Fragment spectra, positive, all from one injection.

{"spectrum": "S1", "charge": "1+", "precursorMz": 778.4029, "mass_to_charge": [85.0285,95.0860,97.0650,109.1011,111.0802,119.0855,123.0808,137.0962,139.0751,165.0915,171.1181,189.1280,214.1075,257.1542,311.8770,360.3881,481.2929,525.3567,598.3451,616.3496,760.3912,778.4021], "ab": [13,6,13,10,53,8,23,38,9,26,11,9,7,7,6,6,35,8,10,42,14,100], "ion": ["C4H5O2+","C7H11+","C6H9O+","C8H13+","C7H11O+","C9H11+","C8H11O+","C9H13O+","C8H11O2+","C10H13O2+","","C13H17O+","C10H16NO4+","C17H21O2+","","","C28H42NaO5+","","C27H52NO13+ loss of C11H9NaO","C34H50NO9+ loss of C4H11NaO5","C38H59NNaO13+ loss of H2O","precursor"]}
-> Ion formula C38H61NNaO14+; adduct and structure open. This ion alone may not settle the call. Estimated probability 0.90. RT = 2.8 min

{"spectrum": "S2", "charge": "1+", "precursorMz": 756.4185, "mass_to_charge": [97.0646,107.0860,111.0806,123.0806,135.0807,137.0963,139.0756,149.0959,159.1173,165.0915,171.1178,175.1118,184.0737,189.1286,369.2078,481.2968,499.3057,531.2643,549.2678,625.3367,643.3499,661.3602], "ab": [9,7,100,10,12,7,35,9,8,23,7,13,26,7,27,40,53,9,8,12,81,33], "ion": ["C6H9O+","C8H11+","C7H11O+","C8H11O+","C9H11O+","C9H13O+","C8H11O2+","C10H13O+","C12H15+","C10H13O2+","C13H15+","C12H15O+","C9H12O4+•","","C23H29O4+","","C30H43O6+","C22H43O14+","C29H41O10+","C36H49O9+ loss of C2H13NO5","C36H51O10+ loss of C2H11NO4","C36H53O11+ loss of C2H9NO3"]}
-> Likely formula C38H58O14 ([M+NH4]+, ion C38H62NO14+). Class: Steroids and steroid derivatives. Estimated probability 0.98. RT = 2.8 min.
Candidates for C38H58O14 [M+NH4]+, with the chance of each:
  CC(=O)OC(C)(C)C=CC(=O)C(C)(O)C1C(O)CC2(C)C3C(O)C=C4C(CC(OC5OC(CO)C(O)C(O)C5O)C(O)C4(C)C)C3(C)C(=O)CC12C (in silico) 0.14
  none of these 0.86

{"spectrum": "S3", "charge": "1+", "precursorMz": 387.2543, "mass_to_charge": [93.0698,95.0857,107.0493,107.0855,119.0859,121.1012,135.0806,137.0962,159.1172,163.0759,173.1325,175.0869,177.1272,179.1068,181.0867,187.1478,205.1591,233.1543,238.0860,339.2321,357.2438,387.2551], "ab": [13,14,100,8,14,8,53,25,38,35,8,23,29,21,8,7,35,8,15,26,19,38], "ion": ["C7H9+","C7H11+","C7H7O+","C8H11+","C9H11+","C9H13+","C9H11O+","C9H13O+","C12H15+","C10H11O2+","C13H17+","","C12H17O+","C11H15O2+","C10H13O3+","C14H19+","C14H21O+ loss of C10H14O3","C15H21O2+ loss of C9H14O2","","C23H31O2+ loss of CH4O2","C23H33O3+ loss of CH2O","precursor"]}
-> Ion formula C24H35O4+; adduct and structure open. Estimated probability 0.99. RT = 2.8 min

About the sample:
Sample origin: Cucumis melo
MS platform: Q Exactive
Study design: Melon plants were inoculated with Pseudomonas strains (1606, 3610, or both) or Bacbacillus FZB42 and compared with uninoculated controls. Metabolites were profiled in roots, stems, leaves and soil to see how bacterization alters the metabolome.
Treatment: Pseudomonas 1606
Material: root
Dataset: bacterized plants
Tags: Bacterized plants
